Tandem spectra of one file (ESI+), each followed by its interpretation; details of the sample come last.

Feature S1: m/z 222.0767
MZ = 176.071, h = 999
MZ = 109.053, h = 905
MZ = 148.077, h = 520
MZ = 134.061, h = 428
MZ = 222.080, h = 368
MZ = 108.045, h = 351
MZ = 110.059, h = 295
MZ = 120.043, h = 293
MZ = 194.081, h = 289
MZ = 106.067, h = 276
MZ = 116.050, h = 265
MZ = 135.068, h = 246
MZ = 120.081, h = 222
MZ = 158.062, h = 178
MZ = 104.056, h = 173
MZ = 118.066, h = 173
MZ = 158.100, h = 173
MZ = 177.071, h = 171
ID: Tentative composition C11H12NO4+. (p = 0.85). RT = 181 s.
Peak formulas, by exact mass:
  108.045 = C6H6NO+
  109.053 = C6H7NO+•
  116.050 = C8H6N+
  118.066 = C8H8N+
  120.043 = C7H6NO+
  120.081 = C8H10N+
  134.061 = C8H8NO+ (loss of C3H4O3)
  135.068 = C8H9NO+•
  148.077 = C9H10NO+ (loss of C2H2O3)
  176.071 = C10H10NO2+ (loss of CH2O2)
  194.081 = C10H12NO3+ (loss of CO)

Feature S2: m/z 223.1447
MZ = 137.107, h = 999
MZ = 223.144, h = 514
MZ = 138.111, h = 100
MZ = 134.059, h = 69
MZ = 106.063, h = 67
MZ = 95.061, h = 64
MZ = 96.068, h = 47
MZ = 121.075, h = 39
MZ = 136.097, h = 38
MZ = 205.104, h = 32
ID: Ion formula C12H19N2O2+; adduct and structure open. (p = 0.98). RT = 113 s.
Peak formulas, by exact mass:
  95.061 = C5H7N2+
  134.059 = C8H8NO+ (loss of C4H11NO)
  137.107 = C8H13N2+ (loss of C4H6O2)
  223.144 = C12H19N2O2+ (precursor)

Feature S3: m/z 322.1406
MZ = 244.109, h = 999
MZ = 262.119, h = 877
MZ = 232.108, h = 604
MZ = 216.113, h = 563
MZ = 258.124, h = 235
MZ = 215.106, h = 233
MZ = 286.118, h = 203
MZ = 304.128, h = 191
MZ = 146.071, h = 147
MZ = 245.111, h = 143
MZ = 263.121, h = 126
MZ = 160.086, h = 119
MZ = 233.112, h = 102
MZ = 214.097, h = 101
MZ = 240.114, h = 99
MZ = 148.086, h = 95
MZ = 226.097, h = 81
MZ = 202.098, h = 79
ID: Ion C15H20N3O5+, likely [M+H]+ of C15H19N3O5; structure open. (p = 0.98). RT = 179 s.
Peak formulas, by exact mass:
  146.071 = C8H8N3+
  148.086 = C8H10N3+
  160.086 = C9H10N3+
  202.098 = C11H12N3O+
  214.097 = C12H12N3O+
  215.106 = C14H15O2+
  216.113 = C12H14N3O+
  226.097 = C13H12N3O+ (loss of C2H8O4)
  232.108 = C12H14N3O2+ (loss of C3H6O3)
  240.114 = C14H14N3O+ (loss of CH6O4)
  244.109 = C13H14N3O2+ (loss of C2H6O3)
  258.124 = C14H16N3O2+ (loss of CH2O2 + H2O)
  262.119 = C13H16N3O3+ (loss of C2H4O2)
  286.118 = C15H16N3O3+ (loss of 2 H2O)
  304.128 = C15H18N3O4+ (loss of H2O)

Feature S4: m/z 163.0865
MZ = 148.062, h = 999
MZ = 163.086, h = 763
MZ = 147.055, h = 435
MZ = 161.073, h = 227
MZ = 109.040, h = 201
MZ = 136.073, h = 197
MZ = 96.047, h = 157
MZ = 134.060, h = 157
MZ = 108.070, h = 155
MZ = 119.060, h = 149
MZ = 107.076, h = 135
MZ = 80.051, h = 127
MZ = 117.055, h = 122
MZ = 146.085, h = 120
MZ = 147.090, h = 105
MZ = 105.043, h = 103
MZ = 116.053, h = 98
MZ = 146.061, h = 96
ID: Ion C9H11N2O+, likely [M+H]+ of C9H10N2O; structure open. (p = 0.96). RT = 151 s.
Peak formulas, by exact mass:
  105.043 = C6H5N2+ (loss of C3H6O)
  109.040 = C5H5N2O+ (loss of C4H6)
  119.060 = C7H7N2+ (loss of C2H4O)
  134.060 = C8H8NO+ (loss of CH3N)
  146.085 = C9H10N2+•
  147.055 = C8H7N2O+ (loss of CH4)
  148.062 = C8H8N2O+•
  163.086 = C9H11N2O+ (precursor)

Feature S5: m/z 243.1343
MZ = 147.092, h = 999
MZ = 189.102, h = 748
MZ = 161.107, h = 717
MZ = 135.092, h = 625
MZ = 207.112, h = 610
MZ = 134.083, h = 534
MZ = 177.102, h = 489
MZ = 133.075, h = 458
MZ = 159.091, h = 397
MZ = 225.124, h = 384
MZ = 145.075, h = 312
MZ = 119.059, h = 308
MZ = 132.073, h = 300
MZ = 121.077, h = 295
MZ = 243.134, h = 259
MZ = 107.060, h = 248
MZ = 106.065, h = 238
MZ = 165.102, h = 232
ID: Ion C11H19N2O4+, likely [M+H]+ of C11H18N2O4; structure open. Class: Diazines. (p = 0.96). RT = 105 s.
Peak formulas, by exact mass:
  106.065 = C7H8N+
  107.060 = C6H7N2+
  119.059 = C7H7N2+
  121.077 = C7H9N2+
  133.075 = C8H9N2+
  134.083 = C8H10N2+•
  135.092 = C8H11N2+
  145.075 = C9H9N2+ (loss of C2H10O4)
  147.092 = C9H11N2+ (loss of C2H8O4)
  159.091 = C10H11N2+ (loss of CH8O4)
  161.107 = C10H13N2+ (loss of CH6O4)
  165.102 = C9H13N2O+ (loss of C2H6O3)
  177.102 = C10H13N2O+ (loss of CH6O3)
  189.102 = C11H13N2O+ (loss of 3 H2O)
  207.112 = C11H15N2O2+ (loss of 2 H2O)
  225.124 = C11H17N2O3+ (loss of H2O)
  243.134 = C11H19N2O4+ (precursor)

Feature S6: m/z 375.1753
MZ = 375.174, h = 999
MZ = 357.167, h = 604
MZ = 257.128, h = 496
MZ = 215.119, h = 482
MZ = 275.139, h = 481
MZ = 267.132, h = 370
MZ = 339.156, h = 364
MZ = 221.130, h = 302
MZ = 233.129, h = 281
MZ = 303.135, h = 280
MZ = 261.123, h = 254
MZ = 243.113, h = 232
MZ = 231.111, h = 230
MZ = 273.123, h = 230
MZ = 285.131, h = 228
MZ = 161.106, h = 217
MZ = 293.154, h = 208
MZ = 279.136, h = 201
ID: Ion C16H27N2O8+, likely [M+H]+ of C16H26N2O8; structure open. (p = 0.96). RT = 170 s.
Peak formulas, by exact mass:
  161.106 = C10H13N2+
  215.119 = C13H15N2O+
  221.130 = C12H17N2O2+
  231.111 = C13H15N2O2+
  233.129 = C13H17N2O2+
  243.113 = C14H15N2O2+
  257.128 = C15H17N2O2+
  261.123 = C14H17N2O3+
  267.132 = C13H19N2O4+
  273.123 = C15H17N2O3+
  275.139 = C15H19N2O3+
  303.135 = C16H19N2O4+ (loss of H8O4)
  339.156 = C16H23N2O6+ (loss of 2 H2O)
  357.167 = C16H25N2O7+ (loss of H2O)
  375.174 = C16H27N2O8+ (precursor)

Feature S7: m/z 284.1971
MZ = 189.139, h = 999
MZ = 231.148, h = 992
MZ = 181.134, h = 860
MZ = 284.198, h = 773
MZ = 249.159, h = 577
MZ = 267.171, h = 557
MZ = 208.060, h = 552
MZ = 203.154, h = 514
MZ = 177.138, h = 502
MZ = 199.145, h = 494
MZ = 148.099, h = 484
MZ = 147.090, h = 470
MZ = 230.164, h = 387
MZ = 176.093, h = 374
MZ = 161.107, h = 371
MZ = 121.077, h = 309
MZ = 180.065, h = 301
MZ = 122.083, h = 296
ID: Ion C14H26N3O3+, likely [M+H]+ of C14H25N3O3; structure open. Class: Diazines. (p = 0.82). RT = 163 s.
Peak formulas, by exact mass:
  121.077 = C7H9N2+
  122.083 = C7H10N2+•
  147.090 = C9H11N2+
  148.099 = C9H12N2+•
  177.138 = C11H17N2+
  181.134 = C10H17N2O+
  189.139 = C12H17N2+ (loss of C2H9NO3)
  199.145 = C10H19N2O2+ (loss of C4H7NO)
  203.154 = C13H19N2+ (loss of CH7NO3)
  230.164 = C14H20N3+ (loss of 3 H2O)
  231.148 = C14H19N2O+ (loss of 2 H2O + NH3)
  249.159 = C14H21N2O2+ (loss of H2O + NH3)
  267.171 = C14H23N2O3+ (loss of NH3)
  284.198 = C14H26N3O3+ (precursor)

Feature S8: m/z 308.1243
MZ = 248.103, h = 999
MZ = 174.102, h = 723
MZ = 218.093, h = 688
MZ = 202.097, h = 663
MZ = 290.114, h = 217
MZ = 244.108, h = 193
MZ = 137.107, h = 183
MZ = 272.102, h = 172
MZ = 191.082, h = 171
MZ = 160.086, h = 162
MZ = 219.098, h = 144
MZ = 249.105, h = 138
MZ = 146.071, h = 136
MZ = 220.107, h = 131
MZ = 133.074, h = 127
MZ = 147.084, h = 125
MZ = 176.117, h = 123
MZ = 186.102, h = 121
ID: Ion C14H18N3O5+, likely [M+H]+ of C14H17N3O5; structure open. (p = 0.93). RT = 125 s.
Peak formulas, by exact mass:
  137.107 = C8H13N2+
  146.071 = C8H8N3+
  160.086 = C9H10N3+
  174.102 = C10H12N3+
  176.117 = C10H14N3+
  186.102 = C11H12N3+
  191.082 = C10H11N2O2+
  202.097 = C11H12N3O+
  218.093 = C11H12N3O2+ (loss of C3H6O3)
  220.107 = C11H14N3O2+ (loss of C3H4O3)
  244.108 = C13H14N3O2+ (loss of CH2O2 + H2O)
  248.103 = C12H14N3O3+ (loss of C2H4O2)
  272.102 = C14H14N3O3+ (loss of 2 H2O)
  290.114 = C14H16N3O4+ (loss of H2O)

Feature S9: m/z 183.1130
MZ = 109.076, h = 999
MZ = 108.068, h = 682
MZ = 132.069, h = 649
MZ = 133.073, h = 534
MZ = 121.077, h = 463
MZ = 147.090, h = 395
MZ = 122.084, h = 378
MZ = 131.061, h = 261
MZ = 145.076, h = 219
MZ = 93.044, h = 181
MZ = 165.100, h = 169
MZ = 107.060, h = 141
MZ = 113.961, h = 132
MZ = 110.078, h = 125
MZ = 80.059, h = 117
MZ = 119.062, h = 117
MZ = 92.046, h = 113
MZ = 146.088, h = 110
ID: Ion C9H15N2O2+, likely [M+H]+ of C9H14N2O2; structure open. Class: Diazines. (p = 0.93). RT = 179 s.
Peak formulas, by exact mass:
  93.044 = C5H5N2+ (loss of C4H10O2)
  107.060 = C6H7N2+ (loss of C3H8O2)
  108.068 = C6H8N2+•
  109.076 = C6H9N2+ (loss of C3H6O2)
  121.077 = C7H9N2+ (loss of C2H6O2)
  122.084 = C7H10N2+•
  131.061 = C8H7N2+ (loss of CH8O2)
  132.069 = C8H8N2+•

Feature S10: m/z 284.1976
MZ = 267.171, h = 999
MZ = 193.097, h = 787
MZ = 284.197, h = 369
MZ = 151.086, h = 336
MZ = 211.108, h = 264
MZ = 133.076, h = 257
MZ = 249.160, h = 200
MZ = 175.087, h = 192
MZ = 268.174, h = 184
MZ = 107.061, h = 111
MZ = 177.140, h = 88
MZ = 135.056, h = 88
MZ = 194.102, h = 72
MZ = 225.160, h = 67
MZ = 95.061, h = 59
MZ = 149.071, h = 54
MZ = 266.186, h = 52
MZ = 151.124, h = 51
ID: Ion formula C14H26N3O3+; adduct and structure open. (p = 0.93). RT = 182 s.
Peak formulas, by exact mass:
  95.061 = C5H7N2+
  107.061 = C6H7N2+
  133.076 = C8H9N2+
  135.056 = C7H7N2O+
  149.071 = C8H9N2O+
  151.086 = C8H11N2O+
  151.124 = C9H15N2+
  211.108 = C10H15N2O3+ (loss of C4H11N)
  225.160 = C12H21N2O2+ (loss of C2H5NO)
  249.160 = C14H21N2O2+ (loss of H2O + NH3)
  266.186 = C14H24N3O2+ (loss of H2O)
  267.171 = C14H23N2O3+ (loss of NH3)
  284.197 = C14H26N3O3+ (precursor)

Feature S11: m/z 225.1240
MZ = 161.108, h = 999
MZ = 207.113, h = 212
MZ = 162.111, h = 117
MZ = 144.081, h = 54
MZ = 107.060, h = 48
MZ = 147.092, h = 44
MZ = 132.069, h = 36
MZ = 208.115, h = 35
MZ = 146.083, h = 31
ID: Ion C11H17N2O3+, likely [M+H]+ of C11H16N2O3; structure open. (p = 0.99). RT = 198 s.
Peak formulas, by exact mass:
  107.060 = C6H7N2+
  144.081 = C10H10N+ (loss of CH7NO3)
  147.092 = C9H11N2+ (loss of C2H6O3)
  161.108 = C10H13N2+ (loss of CH2O2 + H2O)
  207.113 = C11H15N2O2+ (loss of H2O)

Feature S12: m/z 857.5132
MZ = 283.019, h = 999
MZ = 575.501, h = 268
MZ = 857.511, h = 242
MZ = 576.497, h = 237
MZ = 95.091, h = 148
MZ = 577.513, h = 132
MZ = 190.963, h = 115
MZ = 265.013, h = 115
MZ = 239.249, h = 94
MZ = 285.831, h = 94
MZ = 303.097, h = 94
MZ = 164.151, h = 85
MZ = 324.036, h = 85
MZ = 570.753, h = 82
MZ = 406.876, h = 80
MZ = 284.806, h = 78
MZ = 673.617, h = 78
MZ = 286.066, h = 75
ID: Ion C43H79NaO13P+, likely [M+Na]+ of C43H79O13P; structure open. (p = 0.97). RT = 741 s.
Peak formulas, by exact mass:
  283.019 = C6H13NaO9P+
  857.511 = C43H79NaO13P+ (precursor)

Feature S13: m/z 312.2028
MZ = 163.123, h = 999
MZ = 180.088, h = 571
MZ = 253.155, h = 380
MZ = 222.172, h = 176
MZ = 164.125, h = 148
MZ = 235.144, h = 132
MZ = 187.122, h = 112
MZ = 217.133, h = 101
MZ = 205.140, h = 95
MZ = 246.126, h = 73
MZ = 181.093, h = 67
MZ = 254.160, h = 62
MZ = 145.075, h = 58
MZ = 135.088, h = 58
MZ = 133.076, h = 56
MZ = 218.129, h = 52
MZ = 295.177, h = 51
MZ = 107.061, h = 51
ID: Formula C14H25N5O3 ([M+H]+), rings plus double bonds: 5. No structure assigned. RT = 187 s.
Peak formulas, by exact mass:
  107.061 = C6H7N2+
  133.076 = C8H9N2+
  145.075 = C9H9N2+
  163.123 = C10H15N2+
  180.088 = C7H10N5O+
  187.122 = C12H15N2+
  217.133 = C13H17N2O+ (loss of CH9N3O2)
  218.129 = C12H16N3O+ (loss of C2H10N2O2)
  222.172 = C11H20N5+ (loss of C3H6O3)
  235.144 = C13H19N2O2+ (loss of CH7N3O)
  253.155 = C13H21N2O3+ (loss of CH5N3)
  295.177 = C14H23N4O3+ (loss of NH3)

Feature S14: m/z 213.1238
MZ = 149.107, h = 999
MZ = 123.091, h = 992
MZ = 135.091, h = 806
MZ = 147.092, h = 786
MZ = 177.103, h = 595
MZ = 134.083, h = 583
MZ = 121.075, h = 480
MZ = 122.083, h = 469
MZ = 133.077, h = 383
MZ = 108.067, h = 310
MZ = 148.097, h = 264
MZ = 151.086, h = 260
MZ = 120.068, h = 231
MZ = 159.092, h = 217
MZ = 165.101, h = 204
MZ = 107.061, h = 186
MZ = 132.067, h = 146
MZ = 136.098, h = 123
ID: Ion C10H17N2O3+, likely [M+H]+ of C10H16N2O3; structure open. (p = 0.97). RT = 187 s.
Candidates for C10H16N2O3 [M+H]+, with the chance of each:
  4-(5,6-dimethylpyrazin-2-yl)butane-1,2,3-triol, Cc1ncc(CC(O)C(O)CO)nc1C, p=0.12
  Cc1cnc(C)c(CC(O)C(O)CO)n1 (in silico), p=0.06
  Cc1cnc(CC(O)C(O)CO)c(C)n1 (in silico), p=0.03
  something else, p=0.79
Peak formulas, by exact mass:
  107.061 = C6H7N2+
  108.067 = C6H8N2+•
  120.068 = C7H8N2+•
  121.075 = C7H9N2+ (loss of C3H8O3)
  122.083 = C7H10N2+•
  123.091 = C7H11N2+ (loss of C3H6O3)
  132.067 = C8H8N2+•
  133.077 = C8H9N2+ (loss of C2H8O3)
  134.083 = C8H10N2+•
  135.091 = C8H11N2+ (loss of C2H6O3)
  136.098 = C5H14NO3+ (loss of C5H3N)
  147.092 = C9H11N2+ (loss of CH6O3)
  149.107 = C9H13N2+ (loss of CH2O2 + H2O)
  151.086 = C8H11N2O+ (loss of C2H6O2)
  159.092 = C10H11N2+ (loss of 3 H2O)
  165.101 = C9H13N2O+ (loss of CH4O2)
  177.103 = C10H13N2O+ (loss of 2 H2O)

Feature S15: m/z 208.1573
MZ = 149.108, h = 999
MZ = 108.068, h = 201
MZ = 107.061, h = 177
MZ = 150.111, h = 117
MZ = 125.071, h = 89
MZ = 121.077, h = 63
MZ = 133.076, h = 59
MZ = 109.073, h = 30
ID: Ion C10H18N5+, likely [M+H]+ of C10H17N5; structure open. (p = 0.91). RT = 215 s.
Peak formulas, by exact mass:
  107.061 = C6H7N2+
  108.068 = C6H8N2+•
  121.077 = C7H9N2+ (loss of C3H9N3)
  133.076 = C8H9N2+ (loss of C2H9N3)
  149.108 = C9H13N2+ (loss of CH5N3)

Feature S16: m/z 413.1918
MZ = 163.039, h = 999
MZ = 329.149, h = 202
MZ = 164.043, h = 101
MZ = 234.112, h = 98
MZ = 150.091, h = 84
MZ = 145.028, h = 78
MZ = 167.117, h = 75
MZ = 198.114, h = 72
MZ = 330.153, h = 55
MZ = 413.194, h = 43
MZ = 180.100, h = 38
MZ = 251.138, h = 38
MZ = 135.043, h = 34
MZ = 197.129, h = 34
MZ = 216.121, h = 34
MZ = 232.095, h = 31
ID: Ion C19H29N2O8+, likely [M+H]+ of C19H28N2O8; structure open. Class: Cinnamic acids and derivatives. (p = 0.94). RT = 198 s.
Candidates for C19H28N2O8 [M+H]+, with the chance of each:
  O=C(C=Cc1ccc(O)c(O)c1)NCCCCNCC(=O)C(O)C(O)C(O)CO (in silico), p=0.18
  something else, p=0.82
Peak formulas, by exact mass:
  145.028 = C9H5O2+
  150.091 = C9H12NO+
  163.039 = C9H7O3+
  167.117 = C9H15N2O+
  198.114 = C10H16NO3+
  234.112 = C13H16NO3+
  329.149 = C18H21N2O4+ (loss of CH8O4)
  413.194 = C19H29N2O8+ (precursor)

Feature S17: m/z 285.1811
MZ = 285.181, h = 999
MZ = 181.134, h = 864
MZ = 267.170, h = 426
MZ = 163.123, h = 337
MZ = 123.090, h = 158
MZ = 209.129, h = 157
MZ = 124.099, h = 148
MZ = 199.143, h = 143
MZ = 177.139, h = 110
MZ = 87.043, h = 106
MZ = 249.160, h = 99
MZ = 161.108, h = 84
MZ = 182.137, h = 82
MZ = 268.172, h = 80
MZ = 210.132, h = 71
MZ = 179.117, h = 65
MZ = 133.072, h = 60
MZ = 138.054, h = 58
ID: Ion formula C14H25N2O4+; adduct and structure open. (p = 0.91). RT = 156 s.
Peak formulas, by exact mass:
  87.043 = C4H7O2+
  138.054 = C7H8NO2+
  163.123 = C10H15N2+
  177.139 = C11H17N2+
  179.117 = C10H15N2O+
  181.134 = C10H17N2O+
  199.143 = C10H19N2O2+ (loss of C4H6O2)
  209.129 = C11H17N2O2+ (loss of C3H8O2)
  249.160 = C14H21N2O2+ (loss of 2 H2O)
  267.170 = C14H23N2O3+ (loss of H2O)
  285.181 = C14H25N2O4+ (precursor)

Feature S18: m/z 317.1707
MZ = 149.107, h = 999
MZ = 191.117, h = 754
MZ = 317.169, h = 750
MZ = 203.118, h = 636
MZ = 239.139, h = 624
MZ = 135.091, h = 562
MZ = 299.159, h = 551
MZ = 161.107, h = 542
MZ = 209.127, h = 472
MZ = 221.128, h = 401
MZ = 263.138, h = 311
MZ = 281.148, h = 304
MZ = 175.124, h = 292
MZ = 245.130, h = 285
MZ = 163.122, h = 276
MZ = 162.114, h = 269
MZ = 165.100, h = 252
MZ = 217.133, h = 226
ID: Ion C14H25N2O6+, likely [M+H]+ of C14H24N2O6; structure open. (p = 0.95). RT = 134 s.
Candidates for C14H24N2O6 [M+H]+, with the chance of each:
  CC(c1cnc(C(C)C(O)C(O)CO)cn1)C(O)C(O)CO, p=0.18
  something else, p=0.82
Peak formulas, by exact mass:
  135.091 = C8H11N2+
  149.107 = C9H13N2+
  161.107 = C10H13N2+
  162.114 = C10H14N2+•
  163.122 = C10H15N2+
  175.124 = C11H15N2+
  191.117 = C11H15N2O+
  203.118 = C12H15N2O+
  209.127 = C11H17N2O2+
  217.133 = C13H17N2O+
  221.128 = C12H17N2O2+ (loss of C2H8O4)
  239.139 = C12H19N2O3+ (loss of C2H6O3)
  245.130 = C14H17N2O2+ (loss of H8O4)
  263.138 = C14H19N2O3+ (loss of 3 H2O)
  281.148 = C14H21N2O4+ (loss of 2 H2O)
  299.159 = C14H23N2O5+ (loss of H2O)
  317.169 = C14H25N2O6+ (precursor)

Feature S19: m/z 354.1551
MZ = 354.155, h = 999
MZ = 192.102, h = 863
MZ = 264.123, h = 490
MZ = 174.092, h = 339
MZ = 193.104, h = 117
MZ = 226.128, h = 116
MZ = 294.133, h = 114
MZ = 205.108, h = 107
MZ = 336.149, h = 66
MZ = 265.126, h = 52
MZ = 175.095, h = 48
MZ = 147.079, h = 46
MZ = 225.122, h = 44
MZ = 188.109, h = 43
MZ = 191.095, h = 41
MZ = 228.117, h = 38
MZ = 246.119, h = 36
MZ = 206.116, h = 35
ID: Ion formula C17H24NO7+; adduct and structure open. (p = 0.99). RT = 159 s.
Peak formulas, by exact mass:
  147.079 = C10H11O+
  174.092 = C11H12NO+
  192.102 = C11H14NO2+
  205.108 = C9H17O5+
  264.123 = C14H18NO4+ (loss of C3H6O3)
  294.133 = C15H20NO5+ (loss of C2H4O2)
  354.155 = C17H24NO7+ (precursor)

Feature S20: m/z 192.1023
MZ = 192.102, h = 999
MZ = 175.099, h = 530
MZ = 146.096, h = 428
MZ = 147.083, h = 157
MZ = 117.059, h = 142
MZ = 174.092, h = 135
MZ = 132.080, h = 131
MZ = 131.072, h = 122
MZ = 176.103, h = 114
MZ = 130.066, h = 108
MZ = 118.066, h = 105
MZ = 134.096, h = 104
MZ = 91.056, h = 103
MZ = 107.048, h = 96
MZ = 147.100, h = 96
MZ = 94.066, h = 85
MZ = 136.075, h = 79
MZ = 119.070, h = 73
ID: Ion formula C11H14NO2+; adduct and structure open. (p = 0.98). RT = 163 s.
Peak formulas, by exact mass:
  118.066 = C8H8N+ (loss of C3H6O2)
  130.066 = C9H8N+ (loss of C2H6O2)
  131.072 = C9H9N+•
  132.080 = C9H10N+ (loss of C2H4O2)
  134.096 = C9H12N+ (loss of C2H2O2)
  136.075 = C8H10NO+ (loss of C3H4O)
  146.096 = C10H12N+ (loss of CH2O2)
  174.092 = C11H12NO+ (loss of H2O)
  175.099 = C11H13NO+•
  192.102 = C11H14NO2+ (precursor)

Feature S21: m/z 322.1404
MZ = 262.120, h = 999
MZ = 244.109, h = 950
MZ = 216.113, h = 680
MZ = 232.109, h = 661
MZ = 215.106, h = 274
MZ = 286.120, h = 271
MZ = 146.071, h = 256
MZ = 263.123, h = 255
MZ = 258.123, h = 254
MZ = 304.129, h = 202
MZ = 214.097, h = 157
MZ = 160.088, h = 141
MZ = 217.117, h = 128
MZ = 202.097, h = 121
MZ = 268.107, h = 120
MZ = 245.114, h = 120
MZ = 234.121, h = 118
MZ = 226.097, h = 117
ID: Ion C15H20N3O5+, likely [M+H]+ of C15H19N3O5; structure open. (p = 0.98). RT = 177 s.
Peak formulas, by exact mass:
  146.071 = C8H8N3+
  202.097 = C11H12N3O+
  214.097 = C12H12N3O+
  215.106 = C14H15O2+
  216.113 = C12H14N3O+
  226.097 = C13H12N3O+ (loss of C2H8O4)
  232.109 = C12H14N3O2+ (loss of C3H6O3)
  244.109 = C13H14N3O2+ (loss of C2H6O3)
  258.123 = C14H16N3O2+ (loss of CH2O2 + H2O)
  262.120 = C13H16N3O3+ (loss of C2H4O2)
  268.107 = C15H14N3O2+ (loss of 3 H2O)
  286.120 = C15H16N3O3+ (loss of 2 H2O)
  304.129 = C15H18N3O4+ (loss of H2O)

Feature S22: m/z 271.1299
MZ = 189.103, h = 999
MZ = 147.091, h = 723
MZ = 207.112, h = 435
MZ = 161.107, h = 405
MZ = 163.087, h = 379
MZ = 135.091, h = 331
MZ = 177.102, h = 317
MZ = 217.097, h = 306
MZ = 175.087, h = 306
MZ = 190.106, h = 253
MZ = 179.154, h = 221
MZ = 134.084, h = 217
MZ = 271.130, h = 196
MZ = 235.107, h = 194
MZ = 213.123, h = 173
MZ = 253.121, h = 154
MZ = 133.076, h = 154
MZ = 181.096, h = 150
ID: Ion C12H19N2O5+, likely [M+H]+ of C12H18N2O5; structure open. (p = 0.98). RT = 203 s.
Peak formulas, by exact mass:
  133.076 = C8H9N2+
  134.084 = C8H10N2+•
  135.091 = C8H11N2+
  147.091 = C9H11N2+
  161.107 = C10H13N2+
  163.087 = C9H11N2O+
  175.087 = C10H11N2O+ (loss of C2H8O4)
  177.102 = C10H13N2O+ (loss of C2H6O4)
  181.096 = C9H13N2O2+ (loss of C3H6O3)
  189.103 = C11H13N2O+ (loss of CH6O4)
  207.112 = C11H15N2O2+ (loss of CH2O2 + H2O)
  213.123 = C10H17N2O3+ (loss of C2H2O2)
  217.097 = C12H13N2O2+ (loss of 3 H2O)
  235.107 = C12H15N2O3+ (loss of 2 H2O)
  271.130 = C12H19N2O5+ (precursor)

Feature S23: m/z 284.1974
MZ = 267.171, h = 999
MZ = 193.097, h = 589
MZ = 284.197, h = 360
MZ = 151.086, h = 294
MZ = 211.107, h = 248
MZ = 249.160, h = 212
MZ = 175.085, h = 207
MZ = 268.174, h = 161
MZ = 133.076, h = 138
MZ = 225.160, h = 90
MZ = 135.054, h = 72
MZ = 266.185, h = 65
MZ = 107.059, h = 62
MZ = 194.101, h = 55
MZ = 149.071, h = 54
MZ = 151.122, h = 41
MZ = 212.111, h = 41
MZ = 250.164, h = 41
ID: Ion formula C14H26N3O3+; adduct and structure open. (p = 0.93). RT = 181 s.
Peak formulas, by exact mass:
  133.076 = C8H9N2+
  135.054 = C7H7N2O+
  149.071 = C8H9N2O+
  151.086 = C8H11N2O+
  211.107 = C10H15N2O3+ (loss of C4H11N)
  225.160 = C12H21N2O2+ (loss of C2H5NO)
  249.160 = C14H21N2O2+ (loss of H2O + NH3)
  266.185 = C14H24N3O2+ (loss of H2O)
  267.171 = C14H23N2O3+ (loss of NH3)
  284.197 = C14H26N3O3+ (precursor)

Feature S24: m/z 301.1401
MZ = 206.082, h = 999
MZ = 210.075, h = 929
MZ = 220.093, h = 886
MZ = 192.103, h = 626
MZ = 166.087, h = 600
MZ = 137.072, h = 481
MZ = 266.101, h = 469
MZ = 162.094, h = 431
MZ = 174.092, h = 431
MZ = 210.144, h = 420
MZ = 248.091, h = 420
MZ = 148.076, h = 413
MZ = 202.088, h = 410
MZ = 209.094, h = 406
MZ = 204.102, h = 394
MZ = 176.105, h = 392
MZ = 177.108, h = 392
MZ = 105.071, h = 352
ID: Ion formula C13H21N2O6+; adduct and structure open. (p = 0.97). RT = 178 s.
Peak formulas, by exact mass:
  105.071 = C8H9+
  137.072 = C7H9N2O+
  148.076 = C9H10NO+
  166.087 = C9H12NO2+
  174.092 = C11H12NO+
  192.103 = C11H14NO2+
  204.102 = C12H14NO2+ (loss of CH7NO4)
  206.082 = C11H12NO3+ (loss of C2H9NO3)
  210.075 = C10H12NO4+ (loss of C3H9NO2)
  248.091 = C13H14NO4+ (loss of 2 H2O + NH3)
  266.101 = C13H16NO5+ (loss of H2O + NH3)

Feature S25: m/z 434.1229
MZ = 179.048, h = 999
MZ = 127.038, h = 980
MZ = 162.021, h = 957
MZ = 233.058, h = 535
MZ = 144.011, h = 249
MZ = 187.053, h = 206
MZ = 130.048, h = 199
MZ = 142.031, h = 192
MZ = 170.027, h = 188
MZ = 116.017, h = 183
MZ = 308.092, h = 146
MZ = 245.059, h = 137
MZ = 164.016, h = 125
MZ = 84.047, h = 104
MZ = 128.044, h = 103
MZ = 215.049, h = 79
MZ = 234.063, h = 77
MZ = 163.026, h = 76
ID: Ion C16H24N3O9S+, likely [M+H]+ of C16H23N3O9S; structure open. Class: Carboxylic acids and derivatives. (p = 0.94). RT = 110 s.
Peak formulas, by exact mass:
  116.017 = C4H6NOS+
  127.038 = C6H7O3+
  142.031 = C6H8NOS+
  144.011 = C5H6NO2S+
  162.021 = C5H8NO3S+
  164.016 = C8H6NOS+
  170.027 = C7H8NO2S+
  245.059 = C9H13N2O4S+
  308.092 = C10H18N3O6S+

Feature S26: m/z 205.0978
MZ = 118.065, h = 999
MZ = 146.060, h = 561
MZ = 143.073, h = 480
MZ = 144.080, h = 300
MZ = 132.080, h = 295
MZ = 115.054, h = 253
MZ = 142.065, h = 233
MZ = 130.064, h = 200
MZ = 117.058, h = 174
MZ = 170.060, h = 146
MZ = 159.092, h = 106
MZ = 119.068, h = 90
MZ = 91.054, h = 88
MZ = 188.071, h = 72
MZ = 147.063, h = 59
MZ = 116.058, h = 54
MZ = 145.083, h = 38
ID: Tryptophan, C11H12N2O2, [M+H]+, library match (level 2). SMILES NC(Cc1c[nH]c2ccccc12)C(=O)O. RT = 144 s.
Peak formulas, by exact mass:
  91.054 = C7H7+
  115.054 = C9H7+ (loss of C2H6N2O2)
  118.065 = C8H8N+ (piece *c1c[nH]c2ccccc12)
  130.064 = C9H8N+ indolylmethyl (quinolinium)
  132.080 = C9H10N+ (piece *Cc1c[nH]c2ccccc12)
  142.065 = C10H8N+ (loss of CH5NO2)
  143.073 = C10H9N+•
  144.080 = C10H10N+ (loss of CH3NO2)
  146.060 = C9H8NO+ (loss of C2H5NO)
  159.092 = C10H11N2+ tryptophan immonium
  170.060 = C11H8NO+ (loss of H2O + NH3)
  188.071 = C11H10NO2+ (loss of NH3)

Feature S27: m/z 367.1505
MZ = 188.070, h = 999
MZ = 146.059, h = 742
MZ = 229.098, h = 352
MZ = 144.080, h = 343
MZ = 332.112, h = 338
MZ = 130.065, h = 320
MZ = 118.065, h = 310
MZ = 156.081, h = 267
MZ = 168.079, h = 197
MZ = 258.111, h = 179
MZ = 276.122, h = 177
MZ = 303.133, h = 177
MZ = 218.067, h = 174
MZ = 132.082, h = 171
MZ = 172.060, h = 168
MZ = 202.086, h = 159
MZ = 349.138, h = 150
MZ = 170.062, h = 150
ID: Level 3: C17H22N2O7 | [M+H]+ | 1-beta-D-Glucopyranosyl-L-tryptophan or isomer | NC(Cc1cn(C2OC(CO)C(O)C(O)C2O)c2ccccc12)C(=O)O. Class: Nucleosides, nucleotides, and analogues > Nucleoside and nucleotide analogues. RT = 152 s.
Peak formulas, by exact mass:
  118.065 = C8H8N+
  130.065 = C9H8N+
  132.082 = C9H10N+
  144.080 = C10H10N+
  146.059 = C9H8NO+
  156.081 = C11H10N+
  168.079 = C9H12O3+•
  172.060 = C7H10NO4+
  188.070 = C11H10NO2+
  202.086 = C12H12NO2+
  218.067 = C8H12NO6+
  229.098 = C13H13N2O2+
  258.111 = C15H16NO3+
  276.122 = C15H18NO4+ (loss of C2H5NO3)
  303.133 = C16H19N2O4+ (loss of CH2O2 + H2O)
  332.112 = C17H18NO6+ (loss of H2O + NH3)

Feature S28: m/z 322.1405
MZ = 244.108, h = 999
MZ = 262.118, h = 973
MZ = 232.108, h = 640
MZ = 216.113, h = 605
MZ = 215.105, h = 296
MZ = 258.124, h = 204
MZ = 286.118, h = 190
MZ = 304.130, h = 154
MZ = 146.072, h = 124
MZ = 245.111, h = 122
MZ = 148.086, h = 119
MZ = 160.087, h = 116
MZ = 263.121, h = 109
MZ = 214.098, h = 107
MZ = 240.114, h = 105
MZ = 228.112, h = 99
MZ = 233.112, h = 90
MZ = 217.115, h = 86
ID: Ion C15H20N3O5+, likely [M+H]+ of C15H19N3O5; structure open. (p = 0.98). RT = 180 s.
Peak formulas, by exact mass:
  146.072 = C8H8N3+
  148.086 = C8H10N3+
  160.087 = C9H10N3+
  214.098 = C12H12N3O+
  216.113 = C12H14N3O+
  228.112 = C13H14N3O+ (loss of C2H6O4)
  232.108 = C12H14N3O2+ (loss of C3H6O3)
  240.114 = C14H14N3O+ (loss of CH6O4)
  244.108 = C13H14N3O2+ (loss of C2H6O3)
  258.124 = C14H16N3O2+ (loss of CH2O2 + H2O)
  262.118 = C13H16N3O3+ (loss of C2H4O2)
  286.118 = C15H16N3O3+ (loss of 2 H2O)
  304.130 = C15H18N3O4+ (loss of H2O)

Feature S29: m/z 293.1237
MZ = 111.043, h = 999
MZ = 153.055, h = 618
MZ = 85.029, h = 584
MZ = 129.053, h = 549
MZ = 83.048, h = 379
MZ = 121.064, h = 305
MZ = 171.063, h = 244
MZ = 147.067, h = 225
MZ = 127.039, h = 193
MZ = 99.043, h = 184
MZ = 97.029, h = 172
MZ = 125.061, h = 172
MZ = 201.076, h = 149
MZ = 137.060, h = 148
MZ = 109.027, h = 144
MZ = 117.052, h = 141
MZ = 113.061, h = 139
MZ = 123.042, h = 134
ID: Ion formula C12H21O8+; adduct and structure open. (p = 1.00). RT = 345 s.
Peak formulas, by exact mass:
  83.048 = C5H7O+
  85.029 = C4H5O2+
  97.029 = C5H5O2+
  99.043 = C5H7O2+
  111.043 = C6H7O2+
  113.061 = C6H9O2+
  121.064 = C8H9O+
  127.039 = C6H7O3+
  137.060 = C8H9O2+
  153.055 = C8H9O3+
  201.076 = C9H13O5+ (loss of C3H8O3)

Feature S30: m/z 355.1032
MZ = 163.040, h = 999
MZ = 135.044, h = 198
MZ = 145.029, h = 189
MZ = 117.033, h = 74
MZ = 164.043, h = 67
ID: Chlorogenic Acid, C16H18O9, [M+H]+, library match (level 2). SMILES O=C(C=Cc1ccc(O)c(O)c1)OC1CC(O)(C(=O)O)CC(O)C1O The isomer Cryptochlorogenic acid (O=C(C=Cc1ccc(O)c(O)c1)OC1C(O)CC(O)(C(=O)O)CC1O) fits about as well. Compound class: Organic oxygen compounds / Organooxygen compounds. RT = 203 s.
Peak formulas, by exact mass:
  117.033 = C8H5O+
  135.044 = C8H7O2+
  145.029 = C9H5O2+
  163.040 = C9H7O3+

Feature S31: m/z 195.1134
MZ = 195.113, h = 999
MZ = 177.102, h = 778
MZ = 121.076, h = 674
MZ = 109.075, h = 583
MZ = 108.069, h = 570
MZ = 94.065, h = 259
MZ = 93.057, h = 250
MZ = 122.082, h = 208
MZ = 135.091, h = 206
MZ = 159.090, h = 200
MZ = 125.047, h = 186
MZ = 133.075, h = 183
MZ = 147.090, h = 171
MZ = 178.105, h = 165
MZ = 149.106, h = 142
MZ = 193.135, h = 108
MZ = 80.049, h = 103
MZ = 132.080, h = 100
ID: Ion formula C10H15N2O2+; adduct and structure open. Class: Carboxylic acids and derivatives. (p = 1.00). RT = 136 s.
Peak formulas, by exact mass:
  80.049 = C5H6N+
  93.057 = C6H7N+•
  94.065 = C6H8N+
  108.069 = C6H8N2+•
  109.075 = C6H9N2+ (loss of C4H6O2)
  121.076 = C7H9N2+ (loss of C3H6O2)
  125.047 = C6H7NO2+•
  132.080 = C9H10N+ (loss of CH5NO2)
  133.075 = C8H9N2+ (loss of C2H6O2)
  135.091 = C8H11N2+ (loss of C2H4O2)
  159.090 = C10H11N2+ (loss of 2 H2O)
  177.102 = C10H13N2O+ (loss of H2O)
  195.113 = C10H15N2O2+ (precursor)

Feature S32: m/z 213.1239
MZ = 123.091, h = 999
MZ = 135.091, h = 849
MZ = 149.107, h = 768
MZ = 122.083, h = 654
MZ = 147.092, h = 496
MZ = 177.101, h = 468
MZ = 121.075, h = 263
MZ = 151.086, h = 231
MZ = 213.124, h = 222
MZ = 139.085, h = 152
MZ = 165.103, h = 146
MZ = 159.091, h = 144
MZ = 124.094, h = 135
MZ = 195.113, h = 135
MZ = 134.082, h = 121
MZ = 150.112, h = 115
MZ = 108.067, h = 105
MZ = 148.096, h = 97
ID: Ion C10H17N2O3+, likely [M+H]+ of C10H16N2O3; structure open. Class: Diazines. (p = 0.98). RT = 142 s.
Candidates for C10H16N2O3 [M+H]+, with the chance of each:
  4-(5,6-dimethylpyrazin-2-yl)butane-1,2,3-triol, Cc1ncc(CC(O)C(O)CO)nc1C, p=0.13
  Cc1cnc(C)c(CC(O)C(O)CO)n1 (in silico), p=0.06
  Cc1cnc(CC(O)C(O)CO)c(C)n1 (in silico), p=0.03
  something else, p=0.78
Peak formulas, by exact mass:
  108.067 = C6H8N2+•
  121.075 = C7H9N2+ (loss of C3H8O3)
  122.083 = C7H10N2+•
  123.091 = C7H11N2+ (loss of C3H6O3)
  135.091 = C8H11N2+ (loss of C2H6O3)
  139.085 = C7H11N2O+ (loss of C3H6O2)
  147.092 = C9H11N2+ (loss of CH6O3)
  149.107 = C9H13N2+ (loss of CH2O2 + H2O)
  151.086 = C8H11N2O+ (loss of C2H6O2)
  159.091 = C10H11N2+ (loss of 3 H2O)
  165.103 = C9H13N2O+ (loss of CH4O2)
  177.101 = C10H13N2O+ (loss of 2 H2O)
  195.113 = C10H15N2O2+ (loss of H2O)
  213.124 = C10H17N2O3+ (precursor)

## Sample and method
Organism or sample type: Solanum tuberosum
Acquired on: maXis Impact
Method: C18 reversed-phase, positive polarity, maXis Impact
Treatment: Chips
Flesh color: Red
Material: potato tuber
Strain: All Red
Data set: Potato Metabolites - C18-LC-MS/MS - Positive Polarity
Keywords: Potato metabolites
